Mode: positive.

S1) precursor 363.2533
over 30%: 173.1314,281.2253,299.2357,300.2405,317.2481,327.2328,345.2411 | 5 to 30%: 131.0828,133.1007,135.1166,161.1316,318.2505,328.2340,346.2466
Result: C22H35O4+; most likely C22H34O4 as [M+H]+. No structure assigned. Estimated probability 0.93. Observed at 3.3 min.
Peak formulas, by exact mass: 345.2411 C22H33O3+ (loss of H2O); 299.2357 C21H31O+ (loss of CH2O2 + H2O); 281.2253 C21H29+ (loss of CH6O4); 173.1314 C13H17+ (loss of C9H18O4); 161.1316 C12H17+; 135.1166 C10H15+; 133.1007 C10H13+

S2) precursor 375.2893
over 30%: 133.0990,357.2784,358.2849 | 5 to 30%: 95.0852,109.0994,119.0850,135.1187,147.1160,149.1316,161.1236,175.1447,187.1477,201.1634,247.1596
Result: The ion is C24H39O3+. Class: Steroids and steroid derivatives. Estimated probability 1.00. Observed at 3.8 min.
Peak formulas, by exact mass: 358.2849 C24H38O2+•; 357.2784 C24H37O2+ (loss of H2O); 201.1634 C15H21+ (loss of C9H18O3); 187.1477 C14H19+ (loss of C10H20O3); 149.1316 C11H17+; 147.1160 C11H15+; 119.0850 C9H11+; 95.0852 C7H11+

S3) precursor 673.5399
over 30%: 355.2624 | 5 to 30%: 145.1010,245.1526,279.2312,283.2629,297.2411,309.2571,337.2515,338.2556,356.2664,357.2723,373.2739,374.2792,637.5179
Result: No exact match. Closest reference: *OC1CCC2(C)C(C1)CC(O)C1C2CC(O)C2(C)C(C(C)CCC(=O)O)CCC12 with * = one 20:2 acyl chain ([M+H]+ 699.5558), shifted by -26.0157 (-C2H2). Likely C42H72O6, observed as [M+H]+. Reads as C2H2 fewer. The link is tentative. Observed at 8.2 min.
Peak formulas, by exact mass: 637.5179 C42H69O4+ (loss of 2 H2O); 355.2624 C24H35O2+; 337.2515 C24H33O+; 279.2312 C18H31O2+; 245.1526 C16H21O2+; 145.1010 C11H13+

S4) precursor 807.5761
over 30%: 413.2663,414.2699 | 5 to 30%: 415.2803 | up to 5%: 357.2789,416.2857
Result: The ion is C48H80NaO8+. Class: Steroids and steroid derivatives. Estimated probability 0.96. Observed at 4.2 min.
Peak formulas, by exact mass: 413.2663 C26H37O4+
Structure candidates for C24H40O4 [2M+Na]+, most likely first: ChenoDeoxyCholic acid, CC(CCC(=O)O)C1CCC2C3C(O)CC4CC(O)CCC4(C)C3CCC12C (0.12); Hyodeoxycholic acid, CC(CCC(=O)O)C1CCC2C3CC(O)C4CC(O)CCC4(C)C3CCC12C (0.09); CC(CCC(=O)O)C1CCC2C3CCC4CC(O)CCC4(C)C3C(O)CC12C (0.07); Isodeoxycholic acid, CC(CCC(=O)O)C1CCC2C3C(O)CC4CCCCC4(C)C3CC(O)C12C (0.03); something else (0.69)

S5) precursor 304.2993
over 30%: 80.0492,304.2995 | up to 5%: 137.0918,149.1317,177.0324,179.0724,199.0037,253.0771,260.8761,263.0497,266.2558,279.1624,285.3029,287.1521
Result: The ion is C21H38N+. Estimated probability 0.96. Observed at 5.8 min.
Peak formulas, by exact mass: 304.2995 precursor; 149.1317 C11H17+ (loss of C10H21N); 80.0492 C5H6N+
Structure candidates for C21H38N [M]+, most likely first: Cetylpyridinium, CCCCCCCCCCCCCCCC[n+]1ccccc1 (0.33); 1-(3-methylpentadecyl)pyridin-1-ium, CCCCCCCCCCCCC(C)CC[n+]1ccccc1 (0.04); something else (0.63)

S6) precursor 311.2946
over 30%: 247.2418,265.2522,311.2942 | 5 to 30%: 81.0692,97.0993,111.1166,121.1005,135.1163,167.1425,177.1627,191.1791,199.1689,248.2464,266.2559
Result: C20H39O2+; most likely C20H38O2 as [M+H]+. No structure assigned. Estimated probability 0.96. Observed at 6.9 min.
Peak formulas, by exact mass: 311.2942 precursor; 265.2522 C18H33O+ (loss of C2H6O); 247.2418 C18H31+ (loss of C2H8O2); 199.1689 C12H23O2+ (loss of C8H16); 167.1425 C11H19O+ (loss of C9H20O); 135.1163 C10H15+ (loss of C10H24O2); 121.1005 C9H13+ (loss of C11H26O2); 111.1166 C8H15+; 81.0692 C6H9+

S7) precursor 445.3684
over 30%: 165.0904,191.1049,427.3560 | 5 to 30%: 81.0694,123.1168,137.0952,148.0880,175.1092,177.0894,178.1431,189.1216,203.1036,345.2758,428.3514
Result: Ion formula probably C29H49O3+. Estimated probability 0.81. Observed at 6.7 min.
Peak formulas, by exact mass: 427.3560 C29H47O2+ (loss of H2O); 345.2758 C23H37O2+ (loss of C6H12O); 191.1049 C12H15O2+; 177.0894 C11H13O2+; 165.0904 C10H13O2+; 148.0880 C10H12O+•; 137.0952 C9H13O+; 123.1168 C9H15+; 81.0694 C6H9+

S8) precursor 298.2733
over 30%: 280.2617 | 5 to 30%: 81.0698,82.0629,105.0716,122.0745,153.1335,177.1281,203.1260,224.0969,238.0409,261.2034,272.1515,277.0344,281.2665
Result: The ion is C18H36NO2+. Estimated probability 0.99. Observed at 4.1 min.
Peak formulas, by exact mass: 280.2617 C18H34NO+ (loss of H2O); 81.0698 C6H9+

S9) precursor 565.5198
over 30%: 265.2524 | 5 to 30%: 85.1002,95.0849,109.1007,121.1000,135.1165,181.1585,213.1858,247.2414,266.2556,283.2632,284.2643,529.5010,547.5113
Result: The ion is C36H69O4+. Class: Fatty Acyls. Estimated probability 1.00. Observed at 7.1 min.
Peak formulas, by exact mass: 265.2524 C18H33O+; 247.2414 C18H31+; 181.1585 C12H21O+; 135.1165 C10H15+; 121.1000 C9H13+; 109.1007 C8H13+; 95.0849 C7H11+; 85.1002 C6H13+

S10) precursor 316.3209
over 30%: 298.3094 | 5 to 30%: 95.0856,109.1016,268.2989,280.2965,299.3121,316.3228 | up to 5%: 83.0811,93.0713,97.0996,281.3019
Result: C19H42NO2+; most likely C19H41NO2 as [M+H]+. No structure assigned. Estimated probability 0.92. Observed at 4.9 min.
Peak formulas, by exact mass: 316.3228 precursor; 298.3094 C19H40NO+ (loss of H2O); 268.2989 C18H38N+ (loss of CH4O2); 95.0856 C7H11+

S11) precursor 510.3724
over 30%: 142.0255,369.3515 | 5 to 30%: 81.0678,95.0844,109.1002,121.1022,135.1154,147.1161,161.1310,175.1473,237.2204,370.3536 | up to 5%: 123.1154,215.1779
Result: [M+H]+ of C29H52NO4P; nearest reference CC(C)CCCC(C)C1CCC2C3CC=C4CC(OP(=O)(O)OCCN)CCC4(C)C3CCC12C, or a close isomer. Observed at 6.3 min.
Peak formulas, by exact mass: 215.1779 C16H23+; 175.1473 C13H19+; 161.1310 C12H17+; 147.1161 C11H15+; 142.0255 C2H9NO4P+; 135.1154 C10H15+; 123.1154 C9H15+; 109.1002 C8H13+; 95.0844 C7H11+

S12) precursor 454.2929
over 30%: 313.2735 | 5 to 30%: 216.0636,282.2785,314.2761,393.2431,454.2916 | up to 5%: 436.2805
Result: Lipid: LPE 16:0 (C21H44NO7P, [M+H]+). Observed at 4.7 min.
Peak formulas, by exact mass: 454.2916 precursor; 436.2805 C21H43NO6P+ (loss of H2O); 313.2735 C19H37O3+ (loss of C2H8NO4P); 282.2785 C18H36NO+ (loss of C3H9O6P)

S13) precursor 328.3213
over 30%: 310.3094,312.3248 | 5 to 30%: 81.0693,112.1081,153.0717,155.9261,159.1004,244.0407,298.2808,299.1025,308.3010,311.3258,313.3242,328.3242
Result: The ion is C20H42NO2+. Estimated probability 0.97. Observed at 5.2 min.
Peak formulas, by exact mass: 310.3094 C20H40NO+ (loss of H2O); 81.0693 C6H9+
Structure candidates for C20H41NO2 [M+H]+, most likely first: N,N-Dimethylsphingosine, CCCCCCCCCCCCCC=CC(O)C(CO)N(C)C (0.13); 6-(tetradecylamino)hexanoic acid, CCCCCCCCCCCCCCNCCCCCC(=O)O (0.09); NAE 18:0, CCCCCCCCCCCCCCCCCC(=O)NCCO (0.04); something else (0.74)

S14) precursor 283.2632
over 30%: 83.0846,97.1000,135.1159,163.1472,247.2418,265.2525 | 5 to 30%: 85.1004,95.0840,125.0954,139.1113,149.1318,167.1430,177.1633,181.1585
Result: C18H35O2+; most likely C18H34O2 as [M+H]+. No structure assigned. Estimated probability 0.94. Observed at 5.5 min.
Peak formulas, by exact mass: 247.2418 C18H31+ (loss of 2 H2O); 181.1585 C12H21O+ (loss of C6H14O); 167.1430 C11H19O+ (loss of C7H16O); 149.1318 C11H17+ (loss of C7H18O2); 139.1113 C9H15O+ (loss of C9H20O); 135.1159 C10H15+ (loss of C8H20O2); 125.0954 C8H13O+ (loss of C10H22O); 97.1000 C7H13+ (loss of C11H22O2); 95.0840 C7H11+ (loss of C11H24O2); 85.1004 C6H13+ (loss of C12H22O2); 83.0846 C6H11+

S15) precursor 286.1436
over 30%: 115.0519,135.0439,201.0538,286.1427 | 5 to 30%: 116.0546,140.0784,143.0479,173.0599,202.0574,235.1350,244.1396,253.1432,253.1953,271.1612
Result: The ion is C17H20NO3+. Class: Benzodioxoles. Estimated probability 1.00. Observed at 3.8 min.
Peak formulas, by exact mass: 286.1427 precursor; 201.0538 C12H9O3+ (loss of C5H11N); 143.0479 C10H7O+ (loss of C7H13NO2); 135.0439 C8H7O2+ (loss of C9H13NO)

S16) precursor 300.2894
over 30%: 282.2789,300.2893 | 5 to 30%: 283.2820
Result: C18H38NO2+; most likely C18H37NO2 as [M+H]+. No structure assigned. Estimated probability 0.91. Observed at 4.3 min.
Peak formulas, by exact mass: 300.2893 precursor; 282.2789 C18H36NO+ (loss of H2O)

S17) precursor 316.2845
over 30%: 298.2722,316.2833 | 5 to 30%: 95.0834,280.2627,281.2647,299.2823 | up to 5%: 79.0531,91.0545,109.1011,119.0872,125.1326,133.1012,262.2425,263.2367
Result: The ion is C18H38NO3+. Estimated probability 0.97. Observed at 4.0 min.
Peak formulas, by exact mass: 316.2833 precursor; 298.2722 C18H36NO2+ (loss of H2O); 280.2627 C18H34NO+ (loss of 2 H2O); 263.2367 C18H31O+ (loss of 2 H2O + NH3); 133.1012 C10H13+ (loss of C8H25NO3); 125.1326 C9H17+ (loss of C9H21NO3); 109.1011 C8H13+; 91.0545 C7H7+; 79.0531 C6H7+

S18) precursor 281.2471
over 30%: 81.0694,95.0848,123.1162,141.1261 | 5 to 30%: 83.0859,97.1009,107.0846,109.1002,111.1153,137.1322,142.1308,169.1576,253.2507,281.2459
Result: The ion is C18H33O2+. Estimated probability 1.00. Observed at 5.7 min.
Peak formulas, by exact mass: 281.2459 precursor; 253.2507 C17H33O+ (loss of CO); 169.1576 C11H21O+ (loss of C7H12O); 141.1261 C9H17O+ (loss of C9H16O); 137.1322 C10H17+ (loss of C8H16O2); 123.1162 C9H15+ (loss of C9H18O2); 111.1153 C8H15+ (loss of C10H18O2); 109.1002 C8H13+ (loss of C10H20O2); 107.0846 C8H11+ (loss of C10H22O2); 97.1009 C7H13+ (loss of C11H20O2); 95.0848 C7H11+ (loss of C11H22O2); 83.0859 C6H11+ (loss of C12H22O2); 81.0694 C6H9+

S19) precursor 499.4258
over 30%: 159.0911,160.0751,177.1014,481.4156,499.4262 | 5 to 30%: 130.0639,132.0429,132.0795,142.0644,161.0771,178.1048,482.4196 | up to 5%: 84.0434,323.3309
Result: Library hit: N-behenoyl-5-hydroxytryptamide; C32H54N2O2; [M+H]+; c1(CCNC(=O)CCCCCCCCCCCCCCCCCCCCC)c[nH]c2ccc(O)cc12. Branching and double-bond position are not determined by this spectrum. Observed at 8.8 min.
Peak formulas, by exact mass: 499.4262 precursor; 177.1014 C10H13N2O+; 160.0751 C10H10NO+; 159.0911 C10H11N2+; 142.0644 C10H8N+; 132.0795 C9H10N+; 132.0429 C8H6NO+; 130.0639 C9H8N+; 84.0434 C4H6NO+

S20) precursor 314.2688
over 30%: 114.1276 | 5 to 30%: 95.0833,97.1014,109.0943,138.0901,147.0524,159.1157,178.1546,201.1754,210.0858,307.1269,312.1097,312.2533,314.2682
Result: The ion is C18H36NO3+. Estimated probability 0.98. Observed at 3.1 min.
Peak formulas, by exact mass: 314.2682 precursor; 159.1157 C12H15+ (loss of C6H21NO3); 138.0901 C8H12NO+ (loss of C10H24O2); 114.1276 C7H16N+; 97.1014 C7H13+

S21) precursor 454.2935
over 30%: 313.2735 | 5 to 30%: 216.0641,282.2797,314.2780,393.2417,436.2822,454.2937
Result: Lipid: LPE 16:0 (C21H44NO7P, [M+H]+). Observed at 4.7 min.
Peak formulas, by exact mass: 454.2937 precursor; 313.2735 C19H37O3+ (loss of C2H8NO4P)

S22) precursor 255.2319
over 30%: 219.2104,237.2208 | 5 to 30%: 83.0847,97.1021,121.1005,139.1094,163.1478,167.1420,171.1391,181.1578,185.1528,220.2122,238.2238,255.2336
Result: The ion is C16H31O2+. Estimated probability 1.00. Observed at 6.3 min.
Peak formulas, by exact mass: 237.2208 C16H29O+ (loss of H2O); 219.2104 C16H27+ (loss of 2 H2O); 185.1528 C11H21O2+ (loss of C5H10); 181.1578 C12H21O+ (loss of C4H10O); 167.1420 C11H19O+ (loss of C5H12O); 121.1005 C9H13+ (loss of C7H18O2); 83.0847 C6H11+ (loss of C10H20O2)

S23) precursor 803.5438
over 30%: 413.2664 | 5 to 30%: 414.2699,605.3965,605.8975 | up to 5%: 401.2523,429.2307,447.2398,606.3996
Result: The ion is C48H76NaO8+. Class: Steroids and steroid derivatives. Estimated probability 1.00. Observed at 3.9 min.
Peak formulas, by exact mass: 605.3965 C33H58NaO8+ (loss of C15H18); 413.2664 C26H37O4+; 401.2523 C21H37O7+

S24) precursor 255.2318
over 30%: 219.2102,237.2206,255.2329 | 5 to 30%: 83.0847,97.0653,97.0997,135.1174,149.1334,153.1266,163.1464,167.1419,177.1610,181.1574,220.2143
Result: The ion is C16H31O2+. Estimated probability 1.00. Observed at 4.7 min.
Peak formulas, by exact mass: 255.2329 precursor; 237.2206 C16H29O+ (loss of H2O); 219.2102 C16H27+ (loss of 2 H2O); 181.1574 C12H21O+ (loss of C4H10O); 167.1419 C11H19O+ (loss of C5H12O); 153.1266 C10H17O+ (loss of C6H14O); 97.0997 C7H13+ (loss of C9H18O2); 83.0847 C6H11+ (loss of C10H20O2)

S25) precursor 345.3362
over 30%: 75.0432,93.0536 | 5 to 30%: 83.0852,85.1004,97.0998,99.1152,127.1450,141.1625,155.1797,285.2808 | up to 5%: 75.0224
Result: [M+H]+ of MG O-18:0, C21H44O3. Estimated probability 0.94. Observed at 7.6 min.
Peak formulas, by exact mass: 141.1625 C10H21+; 97.0998 C7H13+; 93.0536 C3H9O3+; 85.1004 C6H13+; 83.0852 C6H11+; 75.0432 C3H7O2+

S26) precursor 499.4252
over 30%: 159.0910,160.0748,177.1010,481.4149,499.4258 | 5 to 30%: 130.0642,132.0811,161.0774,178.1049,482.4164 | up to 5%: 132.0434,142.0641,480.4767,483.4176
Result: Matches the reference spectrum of N-behenoyl-5-hydroxytryptamide. Formula C32H54N2O2, ion [M+H]+, structure CCCCCCCCCCCCCCCCCCCCCC(=O)NCCc1c[nH]c2ccc(O)cc12. The spectrum does not place double bonds or branches. Class: Organoheterocyclic compounds / Indoles and derivatives. Observed at 8.8 min.
Peak formulas, by exact mass: 499.4258 precursor; 481.4149 C32H53N2O+ (loss of H2O); 177.1010 C10H13N2O+; 160.0748 C10H10NO+; 159.0910 C10H11N2+; 142.0641 C10H8N+; 132.0434 C8H6NO+; 130.0642 C9H8N+

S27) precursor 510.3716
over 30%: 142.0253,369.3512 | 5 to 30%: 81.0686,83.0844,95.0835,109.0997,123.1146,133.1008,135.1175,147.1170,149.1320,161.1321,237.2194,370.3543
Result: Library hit: CC(C)CCCC(C)C1CCC2C3CC=C4CC(OP(=O)(O)OCCN)CCC4(C)C3CCC12C; C29H52NO4P; [M+H]+. Observed at 6.3 min.
Peak formulas, by exact mass: 369.3512 C27H45+ (loss of C2H8NO4P); 161.1321 C12H17+; 149.1320 C11H17+; 147.1170 C11H15+; 142.0253 C2H9NO4P+; 133.1008 C10H13+; 109.0997 C8H13+; 83.0844 C6H11+; 81.0686 C6H9+

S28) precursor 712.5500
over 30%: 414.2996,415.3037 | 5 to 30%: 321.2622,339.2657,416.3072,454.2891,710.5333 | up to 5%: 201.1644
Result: C44H74NO6+; most likely C44H73NO6 as [M+H]+. No structure assigned. Estimated probability 0.94. Observed at 8.8 min.
Peak formulas, by exact mass: 414.2996 C26H40NO3+; 339.2657 C24H35O+; 321.2622 C17H37O5+
Structure candidates for C44H73NO6 [M+H]+, most likely first: CCCCCC=CCC=CCCCCCCCC(=O)OC1CCC2(C)C(CCC3C2CC(O)C2(C)C(C(C)CCC(=O)NCC(=O)O)CCC32)C1 (0.48); something else (0.52)

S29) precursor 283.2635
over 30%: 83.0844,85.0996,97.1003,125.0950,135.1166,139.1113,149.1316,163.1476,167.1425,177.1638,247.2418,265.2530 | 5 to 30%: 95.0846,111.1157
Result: The ion is C18H35O2+. Estimated probability 1.00. Observed at 5.5 min.
Peak formulas, by exact mass: 247.2418 C18H31+ (loss of 2 H2O); 167.1425 C11H19O+ (loss of C7H16O); 149.1316 C11H17+ (loss of C7H18O2); 139.1113 C9H15O+ (loss of C9H20O); 135.1166 C10H15+ (loss of C8H20O2); 125.0950 C8H13O+ (loss of C10H22O); 111.1157 C8H15+ (loss of C10H20O2); 97.1003 C7H13+ (loss of C11H22O2); 95.0846 C7H11+ (loss of C11H24O2); 83.0844 C6H11+

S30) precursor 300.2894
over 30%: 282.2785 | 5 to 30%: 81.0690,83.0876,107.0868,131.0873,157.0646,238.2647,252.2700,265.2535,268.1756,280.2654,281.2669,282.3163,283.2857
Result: The ion is C18H38NO2+. Estimated probability 1.00. Observed at 4.1 min.
Peak formulas, by exact mass: 282.2785 C18H36NO+ (loss of H2O); 81.0690 C6H9+

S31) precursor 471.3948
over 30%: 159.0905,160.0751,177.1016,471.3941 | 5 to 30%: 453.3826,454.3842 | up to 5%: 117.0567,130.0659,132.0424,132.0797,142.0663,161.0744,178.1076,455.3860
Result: C30H50N2O2, [M+H]+: N-arachinoyl-5-hydroxytryptamide or an isomer (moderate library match). c12cc(O)ccc1[nH]cc2CCNC(=O)CCCCCCCCCCCCCCCCCCC Chain isomers are possible. Observed at 8.3 min.
Peak formulas, by exact mass: 471.3941 precursor; 453.3826 C30H49N2O+ (loss of H2O); 177.1016 C10H13N2O+; 160.0751 C10H10NO+; 159.0905 C10H11N2+; 132.0797 C9H10N+

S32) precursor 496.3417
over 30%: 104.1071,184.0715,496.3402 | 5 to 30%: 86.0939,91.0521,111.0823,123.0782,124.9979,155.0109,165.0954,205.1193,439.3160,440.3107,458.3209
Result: Fragments are those of a lysophosphatidylcholine. Mass fits LPC 16:0, C24H50NO7P, as [M+H]+. The spectrum gives chain length, not branching or attachment site. Observed at 4.8 min.
Peak formulas, by exact mass: 496.3402 precursor; 458.3209 C21H49NO7P+ (loss of C3H2); 440.3107 C21H47NO6P+ (loss of C3H4O); 439.3160 C22H48O6P+ (loss of C2H3NO); 184.0715 C5H15NO4P+; 104.1071 C5H14NO+

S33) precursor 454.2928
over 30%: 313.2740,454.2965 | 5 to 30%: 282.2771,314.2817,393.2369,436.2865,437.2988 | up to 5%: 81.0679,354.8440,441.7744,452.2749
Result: Lipid: LPE 16:0 (C21H44NO7P, [M+H]+). Observed at 4.8 min.
Peak formulas, by exact mass: 393.2369 C19H38O6P+ (loss of C2H7NO); 282.2771 C18H36NO+ (loss of C3H9O6P)

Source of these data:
Source: Homo sapiens
Mass spectrometer: maXis
Extract: methanol-water (1:1)
Clinical group: healthy
Method: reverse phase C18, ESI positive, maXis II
Material: feces
Study: twin study
Tags: fecal, NAFLD, twins
